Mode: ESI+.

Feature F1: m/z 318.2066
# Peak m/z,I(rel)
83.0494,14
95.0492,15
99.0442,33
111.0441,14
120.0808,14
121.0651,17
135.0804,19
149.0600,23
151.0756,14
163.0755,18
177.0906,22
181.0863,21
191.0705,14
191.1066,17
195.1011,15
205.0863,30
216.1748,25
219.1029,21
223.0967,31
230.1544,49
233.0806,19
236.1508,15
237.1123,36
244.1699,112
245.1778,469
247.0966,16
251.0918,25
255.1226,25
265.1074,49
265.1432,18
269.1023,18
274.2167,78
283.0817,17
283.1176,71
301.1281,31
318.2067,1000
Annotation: Composition C19H28NO3+; not identified further. tR 3.9 min.
Assigned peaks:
- 99.0442 = C5H7O2+
- 135.0804 = C9H11O+
- 149.0600 = C9H9O2+
- 177.0906 = C11H13O2+
- 181.0863 = C10H13O3+
- 205.0863 = C12H13O3+
- 216.1748 = C15H22N+
- 230.1544 = C15H20NO+
- 244.1699 = C16H22NO+
- 245.1778 = C16H23NO+•
- 274.2167 = C18H28NO+
- 318.2067 = C19H28NO3+ (precursor)

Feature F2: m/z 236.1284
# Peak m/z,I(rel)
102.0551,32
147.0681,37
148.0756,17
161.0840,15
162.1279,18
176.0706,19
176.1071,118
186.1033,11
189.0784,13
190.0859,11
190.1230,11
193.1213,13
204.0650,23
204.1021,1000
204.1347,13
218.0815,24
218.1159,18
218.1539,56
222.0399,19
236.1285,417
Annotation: C13H18NO3+; most likely C13H17NO3 as [M+H]+. No structure assigned. tR 3.9 min.
Assigned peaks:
- 176.1071 = C11H14NO+
- 204.1021 = C12H14NO2+
- 236.1285 = C13H18NO3+ (precursor)

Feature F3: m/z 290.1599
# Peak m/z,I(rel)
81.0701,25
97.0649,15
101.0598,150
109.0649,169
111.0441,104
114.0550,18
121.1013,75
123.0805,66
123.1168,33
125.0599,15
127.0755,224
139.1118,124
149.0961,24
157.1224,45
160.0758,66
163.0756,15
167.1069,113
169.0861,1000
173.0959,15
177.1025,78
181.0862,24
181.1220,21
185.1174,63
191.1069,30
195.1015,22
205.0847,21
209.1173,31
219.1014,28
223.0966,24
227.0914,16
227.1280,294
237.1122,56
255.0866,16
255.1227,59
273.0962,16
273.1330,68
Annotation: Composition C13H24NO6+; not identified further. tR 4.0 min.
Assigned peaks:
- 101.0598 = C5H9O2+
- 109.0649 = C7H9O+
- 111.0441 = C6H7O2+
- 121.1013 = C9H13+
- 123.0805 = C8H11O+
- 127.0755 = C7H11O2+
- 139.1118 = C9H15O+
- 157.1224 = C9H17O2+
- 160.0758 = C10H10NO+
- 167.1069 = C10H15O2+
- 169.0861 = C9H13O3+
- 185.1174 = C10H17O3+
- 227.1280 = C12H19O4+
- 237.1122 = C13H17O4+
- 255.1227 = C13H19O5+
- 273.1330 = C13H21O6+

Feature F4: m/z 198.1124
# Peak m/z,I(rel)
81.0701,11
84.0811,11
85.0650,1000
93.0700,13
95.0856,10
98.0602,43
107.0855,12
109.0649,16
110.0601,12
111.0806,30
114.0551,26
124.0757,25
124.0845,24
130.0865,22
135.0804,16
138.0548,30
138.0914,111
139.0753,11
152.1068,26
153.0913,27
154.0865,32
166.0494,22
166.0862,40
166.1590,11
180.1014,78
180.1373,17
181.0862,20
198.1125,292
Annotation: Composition C10H16NO3+; not identified further. tR 4.0 min.
Assigned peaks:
- 85.0650 = C5H9O+
- 98.0602 = C5H8NO+
- 138.0914 = C8H12NO+
- 166.0862 = C9H12NO2+
- 180.1014 = C10H14NO2+
- 198.1125 = C10H16NO3+ (precursor)

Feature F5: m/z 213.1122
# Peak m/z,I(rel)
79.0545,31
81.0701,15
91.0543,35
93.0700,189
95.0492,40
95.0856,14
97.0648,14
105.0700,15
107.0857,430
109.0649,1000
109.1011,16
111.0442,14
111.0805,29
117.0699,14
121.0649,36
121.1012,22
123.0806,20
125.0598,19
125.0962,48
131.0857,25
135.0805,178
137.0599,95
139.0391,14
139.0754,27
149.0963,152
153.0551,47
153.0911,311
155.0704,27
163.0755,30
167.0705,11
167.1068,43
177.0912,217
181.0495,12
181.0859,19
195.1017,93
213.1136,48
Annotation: Composition C11H17O4+; not identified further. tR 4.0 min.
Assigned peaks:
- 93.0700 = C7H9+
- 95.0492 = C6H7O+
- 107.0857 = C8H11+
- 109.0649 = C7H9O+
- 125.0962 = C8H13O+
- 135.0805 = C9H11O+
- 137.0599 = C8H9O2+
- 149.0963 = C10H13O+
- 153.0551 = C8H9O3+
- 153.0911 = C9H13O2+
- 167.1068 = C10H15O2+
- 177.0912 = C11H13O2+
- 195.1017 = C11H15O3+
- 213.1136 = C11H17O4+ (precursor)

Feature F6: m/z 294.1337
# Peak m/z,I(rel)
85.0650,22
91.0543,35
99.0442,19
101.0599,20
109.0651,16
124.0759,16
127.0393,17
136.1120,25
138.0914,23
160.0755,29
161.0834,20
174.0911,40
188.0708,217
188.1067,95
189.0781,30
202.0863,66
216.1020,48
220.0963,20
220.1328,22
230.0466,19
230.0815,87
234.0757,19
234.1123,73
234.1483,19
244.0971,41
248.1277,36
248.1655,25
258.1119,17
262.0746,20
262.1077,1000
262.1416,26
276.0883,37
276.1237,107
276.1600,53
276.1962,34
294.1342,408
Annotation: C15H20NO5+; most likely C15H19NO5 as [M+H]+. No structure assigned. tR 4.0 min.
Assigned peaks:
- 188.0708 = C11H10NO2+
- 188.1067 = C12H14NO+
- 202.0863 = C12H12NO2+
- 216.1020 = C13H14NO2+
- 230.0815 = C13H12NO3+
- 234.1123 = C13H16NO3+
- 244.0971 = C14H14NO3+
- 262.1077 = C14H16NO4+
- 276.1237 = C15H18NO4+
- 294.1342 = C15H20NO5+ (precursor)

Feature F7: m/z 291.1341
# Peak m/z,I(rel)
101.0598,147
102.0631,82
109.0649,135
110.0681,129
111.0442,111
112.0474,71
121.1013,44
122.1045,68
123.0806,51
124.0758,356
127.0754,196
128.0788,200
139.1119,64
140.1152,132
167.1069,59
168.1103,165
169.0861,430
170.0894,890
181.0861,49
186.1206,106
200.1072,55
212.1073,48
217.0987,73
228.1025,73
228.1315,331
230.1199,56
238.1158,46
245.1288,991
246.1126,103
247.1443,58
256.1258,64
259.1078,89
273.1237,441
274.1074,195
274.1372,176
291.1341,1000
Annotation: Composition C15H19N2O4+; not identified further. tR 4.0 min.
Assigned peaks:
- 101.0598 = C5H9O2+
- 109.0649 = C7H9O+
- 111.0442 = C6H7O2+
- 121.1013 = C9H13+
- 123.0806 = C8H11O+
- 124.0758 = C7H10NO+
- 127.0754 = C7H11O2+
- 139.1119 = C9H15O+
- 167.1069 = C10H15O2+
- 169.0861 = C9H13O3+
- 181.0861 = C10H13O3+
- 200.1072 = C13H14NO+
- 212.1073 = C14H14NO+
- 228.1025 = C14H14NO2+
- 245.1288 = C14H17N2O2+
- 246.1126 = C14H16NO3+
- 247.1443 = C14H19N2O2+
- 259.1078 = C14H15N2O3+
- 273.1237 = C15H17N2O3+
- 274.1074 = C15H16NO4+
- 291.1341 = C15H19N2O4+ (precursor)

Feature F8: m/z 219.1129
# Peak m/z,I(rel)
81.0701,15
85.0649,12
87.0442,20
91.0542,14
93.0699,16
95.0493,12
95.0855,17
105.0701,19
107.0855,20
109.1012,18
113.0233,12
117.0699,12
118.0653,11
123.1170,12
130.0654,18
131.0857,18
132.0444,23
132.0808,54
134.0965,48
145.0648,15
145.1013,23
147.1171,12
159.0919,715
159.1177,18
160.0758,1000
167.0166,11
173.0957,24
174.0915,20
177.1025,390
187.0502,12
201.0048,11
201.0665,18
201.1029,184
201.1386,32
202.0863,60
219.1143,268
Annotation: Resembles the [M+H]+ spectrum of C5:0 Serotonin (CCCCC(=O)NCCc1c[nH]c2ccc(O)cc12, m/z 261.1598); the precursor differs by -C3H6. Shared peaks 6, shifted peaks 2. Likely C12H14N2O2, observed as [M+H]+. The formula is firmer than the structure. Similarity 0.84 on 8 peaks. tR 4.0 min.
Assigned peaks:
- 85.0649 = C5H9O+
- 132.0444 = C8H6NO+
- 132.0808 = C9H10N+
- 159.0919 = C10H11N2+
- 160.0758 = C10H10NO+
- 177.1025 = C10H13N2O+
- 201.1029 = C12H13N2O+
- 202.0863 = C12H12NO2+
- 219.1143 = C12H15N2O2+ (precursor)

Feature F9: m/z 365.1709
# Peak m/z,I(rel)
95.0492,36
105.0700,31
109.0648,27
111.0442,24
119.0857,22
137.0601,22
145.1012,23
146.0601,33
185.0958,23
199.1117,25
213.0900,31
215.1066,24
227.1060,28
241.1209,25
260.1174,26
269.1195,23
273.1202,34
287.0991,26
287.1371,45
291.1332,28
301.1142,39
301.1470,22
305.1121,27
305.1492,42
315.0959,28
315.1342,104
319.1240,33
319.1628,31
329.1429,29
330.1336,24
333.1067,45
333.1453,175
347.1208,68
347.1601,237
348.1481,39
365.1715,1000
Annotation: Composition C18H25N2O6+; not identified further. tR 4.1 min.
Assigned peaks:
- 95.0492 = C6H7O+
- 105.0700 = C8H9+
- 109.0648 = C7H9O+
- 111.0442 = C6H7O2+
- 119.0857 = C9H11+
- 137.0601 = C8H9O2+
- 145.1012 = C11H13+
- 146.0601 = C9H8NO+
- 185.0958 = C13H13O+
- 199.1117 = C14H15O+
- 215.1066 = C14H15O2+
- 227.1060 = C15H15O2+
- 273.1202 = C12H19NO6+•
- 287.1371 = C13H21NO6+•
- 291.1332 = C15H19N2O4+
- 305.1492 = C16H21N2O4+
- 315.1342 = C17H19N2O4+
- 330.1336 = C18H20NO5+
- 333.1453 = C17H21N2O5+
- 347.1601 = C18H23N2O5+
- 365.1715 = C18H25N2O6+ (precursor)

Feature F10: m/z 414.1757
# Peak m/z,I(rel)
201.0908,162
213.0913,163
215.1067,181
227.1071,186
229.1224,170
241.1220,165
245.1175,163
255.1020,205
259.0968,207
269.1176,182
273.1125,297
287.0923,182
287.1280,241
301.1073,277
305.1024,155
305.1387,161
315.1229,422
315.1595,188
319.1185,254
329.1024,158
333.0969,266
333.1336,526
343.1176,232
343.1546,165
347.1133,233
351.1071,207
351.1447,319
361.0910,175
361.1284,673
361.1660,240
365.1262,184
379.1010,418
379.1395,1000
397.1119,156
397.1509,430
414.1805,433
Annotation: C19H28NO9+; most likely C19H24O9 as [M+NH4]+. No structure assigned. tR 4.1 min.
Assigned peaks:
- 201.0908 = C13H13O2+
- 213.0913 = C14H13O2+
- 215.1067 = C14H15O2+
- 227.1071 = C15H15O2+
- 229.1224 = C15H17O2+
- 241.1220 = C16H17O2+
- 245.1175 = C15H17O3+
- 255.1020 = C16H15O3+
- 269.1176 = C17H17O3+
- 273.1125 = C16H17O4+
- 287.0923 = C16H15O5+
- 287.1280 = C17H19O4+
- 301.1073 = C17H17O5+
- 305.1024 = C16H17O6+
- 305.1387 = C17H21O5+
- 315.1229 = C18H19O5+
- 319.1185 = C17H19O6+
- 329.1024 = C18H17O6+
- 333.0969 = C17H17O7+
- 333.1336 = C18H21O6+
- 343.1176 = C19H19O6+
- 347.1133 = C18H19O7+
- 351.1071 = C17H19O8+
- 351.1447 = C18H23O7+
- 361.1284 = C19H21O7+
- 379.1395 = C19H23O8+
- 414.1805 = C19H28NO9+ (precursor)

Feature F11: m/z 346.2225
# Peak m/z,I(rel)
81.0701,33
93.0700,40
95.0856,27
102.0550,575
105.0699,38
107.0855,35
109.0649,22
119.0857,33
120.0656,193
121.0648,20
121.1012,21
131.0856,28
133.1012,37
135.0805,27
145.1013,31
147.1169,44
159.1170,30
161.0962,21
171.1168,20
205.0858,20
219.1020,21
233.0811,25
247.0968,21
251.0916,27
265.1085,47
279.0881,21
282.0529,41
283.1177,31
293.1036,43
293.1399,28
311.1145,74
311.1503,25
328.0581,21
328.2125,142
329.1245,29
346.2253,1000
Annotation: No confident match or formula. tR 4.1 min.

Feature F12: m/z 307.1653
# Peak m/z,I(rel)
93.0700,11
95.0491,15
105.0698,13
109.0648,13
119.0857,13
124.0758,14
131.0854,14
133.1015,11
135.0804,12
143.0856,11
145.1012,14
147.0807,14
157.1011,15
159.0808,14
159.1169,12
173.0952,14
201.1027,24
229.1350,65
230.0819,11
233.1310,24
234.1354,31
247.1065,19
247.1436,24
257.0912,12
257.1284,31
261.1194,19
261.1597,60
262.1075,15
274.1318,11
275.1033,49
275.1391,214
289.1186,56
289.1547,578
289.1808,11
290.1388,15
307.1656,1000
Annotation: C16H23N2O4+; most likely C16H22N2O4 as [M+H]+. No structure assigned. tR 4.1 min.
Assigned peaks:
- 201.1027 = C12H13N2O+
- 247.1436 = C14H19N2O2+
- 257.1284 = C15H17N2O2+
- 261.1597 = C15H21N2O2+
- 275.1391 = C15H19N2O3+
- 289.1547 = C16H21N2O3+
- 307.1656 = C16H23N2O4+ (precursor)

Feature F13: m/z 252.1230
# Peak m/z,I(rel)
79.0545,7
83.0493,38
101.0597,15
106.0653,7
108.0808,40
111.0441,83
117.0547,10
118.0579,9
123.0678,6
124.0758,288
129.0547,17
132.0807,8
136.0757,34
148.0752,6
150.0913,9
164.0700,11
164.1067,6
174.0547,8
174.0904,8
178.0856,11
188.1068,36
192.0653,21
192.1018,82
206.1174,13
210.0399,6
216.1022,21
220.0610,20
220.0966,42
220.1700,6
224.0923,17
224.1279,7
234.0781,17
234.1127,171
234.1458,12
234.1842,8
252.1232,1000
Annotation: Composition C13H18NO4+; not identified further. tR 4.1 min.
Assigned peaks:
- 83.0493 = C5H7O+
- 101.0597 = C5H9O2+
- 108.0808 = C7H10N+
- 111.0441 = C6H7O2+
- 124.0758 = C7H10NO+
- 129.0547 = C6H9O3+
- 136.0757 = C8H10NO+
- 188.1068 = C12H14NO+
- 192.0653 = C10H10NO3+
- 192.1018 = C11H14NO2+
- 206.1174 = C12H16NO2+
- 216.1022 = C13H14NO2+
- 220.0966 = C12H14NO3+
- 224.0923 = C11H14NO4+
- 234.1127 = C13H16NO3+
- 252.1232 = C13H18NO4+ (precursor)

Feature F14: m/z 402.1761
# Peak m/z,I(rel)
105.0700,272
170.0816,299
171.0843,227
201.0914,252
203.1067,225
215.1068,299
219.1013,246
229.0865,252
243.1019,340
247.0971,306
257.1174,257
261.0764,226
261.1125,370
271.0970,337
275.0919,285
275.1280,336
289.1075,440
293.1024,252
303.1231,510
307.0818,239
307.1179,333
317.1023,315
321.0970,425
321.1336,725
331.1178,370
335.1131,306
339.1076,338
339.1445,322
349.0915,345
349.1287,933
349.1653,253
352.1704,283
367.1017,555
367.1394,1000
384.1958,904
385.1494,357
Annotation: Composition C18H28NO9+; not identified further. tR 4.1 min.
Assigned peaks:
- 105.0700 = C8H9+
- 170.0816 = C8H12NO3+
- 201.0914 = C13H13O2+
- 203.1067 = C13H15O2+
- 215.1068 = C14H15O2+
- 219.1013 = C13H15O3+
- 243.1019 = C15H15O3+
- 257.1174 = C16H17O3+
- 261.1125 = C15H17O4+
- 271.0970 = C16H15O4+
- 275.0919 = C15H15O5+
- 275.1280 = C16H19O4+
- 289.1075 = C16H17O5+
- 293.1024 = C15H17O6+
- 303.1231 = C17H19O5+
- 307.0818 = C15H15O7+
- 307.1179 = C16H19O6+
- 317.1023 = C17H17O6+
- 321.0970 = C16H17O7+
- 321.1336 = C17H21O6+
- 331.1178 = C18H19O6+
- 335.1131 = C17H19O7+
- 339.1076 = C16H19O8+
- 339.1445 = C17H23O7+
- 349.1287 = C18H21O7+
- 367.1394 = C18H23O8+
- 385.1494 = C18H25O9+

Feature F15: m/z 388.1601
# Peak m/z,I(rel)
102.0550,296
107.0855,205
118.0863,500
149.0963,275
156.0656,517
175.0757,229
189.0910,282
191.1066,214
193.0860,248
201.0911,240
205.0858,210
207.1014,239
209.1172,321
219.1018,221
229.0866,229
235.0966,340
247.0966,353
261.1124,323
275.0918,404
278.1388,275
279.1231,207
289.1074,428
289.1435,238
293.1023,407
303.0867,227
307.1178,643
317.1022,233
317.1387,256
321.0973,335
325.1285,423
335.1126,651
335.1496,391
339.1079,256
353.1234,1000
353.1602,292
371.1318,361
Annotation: Composition C17H26NO9+; not identified further. tR 4.2 min.
Assigned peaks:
- 107.0855 = C8H11+
- 149.0963 = C10H13O+
- 156.0656 = C7H10NO3+
- 175.0757 = C11H11O2+
- 189.0910 = C12H13O2+
- 191.1066 = C12H15O2+
- 193.0860 = C11H13O3+
- 201.0911 = C13H13O2+
- 205.0858 = C12H13O3+
- 207.1014 = C12H15O3+
- 209.1172 = C12H17O3+
- 219.1018 = C13H15O3+
- 229.0866 = C14H13O3+
- 235.0966 = C13H15O4+
- 247.0966 = C14H15O4+
- 261.1124 = C15H17O4+
- 275.0918 = C15H15O5+
- 278.1388 = C15H20NO4+
- 279.1231 = C15H19O5+
- 289.1074 = C16H17O5+
- 293.1023 = C15H17O6+
- 303.0867 = C16H15O6+
- 307.1178 = C16H19O6+
- 317.1022 = C17H17O6+
- 321.0973 = C16H17O7+
- 325.1285 = C16H21O7+
- 335.1126 = C17H19O7+
- 339.1079 = C16H19O8+
- 353.1234 = C17H21O8+

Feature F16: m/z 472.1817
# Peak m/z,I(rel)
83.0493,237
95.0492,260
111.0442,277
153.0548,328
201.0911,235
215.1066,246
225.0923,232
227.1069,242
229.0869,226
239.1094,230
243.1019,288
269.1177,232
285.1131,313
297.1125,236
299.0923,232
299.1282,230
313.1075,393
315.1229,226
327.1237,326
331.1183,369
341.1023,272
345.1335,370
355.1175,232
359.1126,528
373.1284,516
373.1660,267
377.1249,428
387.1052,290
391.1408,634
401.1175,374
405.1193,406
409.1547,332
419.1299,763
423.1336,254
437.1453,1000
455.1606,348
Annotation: Composition C21H30NO11+; not identified further. tR 4.2 min.
Assigned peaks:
- 83.0493 = C5H7O+
- 95.0492 = C6H7O+
- 111.0442 = C6H7O2+
- 153.0548 = C8H9O3+
- 201.0911 = C13H13O2+
- 215.1066 = C14H15O2+
- 227.1069 = C15H15O2+
- 229.0869 = C14H13O3+
- 243.1019 = C15H15O3+
- 297.1125 = C18H17O4+
- 299.1282 = C18H19O4+
- 313.1075 = C18H17O5+
- 315.1229 = C18H19O5+
- 327.1237 = C19H19O5+
- 331.1183 = C18H19O6+
- 341.1023 = C19H17O6+
- 345.1335 = C19H21O6+
- 355.1175 = C20H19O6+
- 359.1126 = C19H19O7+
- 373.1284 = C20H21O7+
- 405.1193 = C20H21O9+
- 437.1453 = C21H25O10+

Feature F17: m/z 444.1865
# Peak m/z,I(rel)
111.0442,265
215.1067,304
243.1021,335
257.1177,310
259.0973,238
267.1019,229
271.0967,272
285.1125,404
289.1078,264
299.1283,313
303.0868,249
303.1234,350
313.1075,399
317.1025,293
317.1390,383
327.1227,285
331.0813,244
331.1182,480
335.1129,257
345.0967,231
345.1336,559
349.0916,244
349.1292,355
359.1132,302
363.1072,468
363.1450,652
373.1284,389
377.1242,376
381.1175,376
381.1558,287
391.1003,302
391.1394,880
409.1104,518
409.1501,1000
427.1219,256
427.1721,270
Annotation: C20H30NO10+; most likely C20H26O10 as [M+NH4]+. No structure assigned. tR 4.2 min.
Assigned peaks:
- 111.0442 = C6H7O2+
- 215.1067 = C14H15O2+
- 243.1021 = C15H15O3+
- 267.1019 = C17H15O3+
- 285.1125 = C17H17O4+
- 299.1283 = C18H19O4+
- 303.1234 = C17H19O5+
- 313.1075 = C18H17O5+
- 317.1025 = C17H17O6+
- 317.1390 = C18H21O5+
- 327.1227 = C19H19O5+
- 331.0813 = C17H15O7+
- 331.1182 = C18H19O6+
- 335.1129 = C17H19O7+
- 345.0967 = C18H17O7+
- 345.1336 = C19H21O6+
- 349.0916 = C17H17O8+
- 349.1292 = C18H21O7+
- 359.1132 = C19H19O7+
- 363.1072 = C18H19O8+
- 363.1450 = C19H23O7+
- 373.1284 = C20H21O7+
- 377.1242 = C19H21O8+
- 381.1175 = C18H21O9+
- 381.1558 = C19H25O8+
- 391.1394 = C20H23O8+
- 409.1501 = C20H25O9+

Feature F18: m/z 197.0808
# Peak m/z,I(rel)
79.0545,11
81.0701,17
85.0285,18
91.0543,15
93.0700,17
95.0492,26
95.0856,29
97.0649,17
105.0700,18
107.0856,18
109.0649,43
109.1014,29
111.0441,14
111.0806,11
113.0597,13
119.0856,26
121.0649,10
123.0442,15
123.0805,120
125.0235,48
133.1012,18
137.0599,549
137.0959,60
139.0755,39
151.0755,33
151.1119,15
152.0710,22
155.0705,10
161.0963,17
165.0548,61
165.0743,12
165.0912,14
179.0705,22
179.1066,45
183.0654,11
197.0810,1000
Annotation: Composition C10H13O4+; not identified further. tR 4.2 min.
Assigned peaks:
- 95.0492 = C6H7O+
- 95.0856 = C7H11+
- 109.0649 = C7H9O+
- 109.1014 = C8H13+
- 119.0856 = C9H11+
- 123.0805 = C8H11O+
- 125.0235 = C6H5O3+
- 137.0599 = C8H9O2+
- 139.0755 = C8H11O2+
- 151.0755 = C9H11O2+
- 165.0548 = C9H9O3+
- 197.0810 = C10H13O4+ (precursor)

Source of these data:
Mass spectrometer: Q Exactive
Study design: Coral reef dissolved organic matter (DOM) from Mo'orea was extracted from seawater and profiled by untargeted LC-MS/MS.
Sample metadata: run type: standard; method: Q Exactive LC-MS/MS, PPL extract
Title: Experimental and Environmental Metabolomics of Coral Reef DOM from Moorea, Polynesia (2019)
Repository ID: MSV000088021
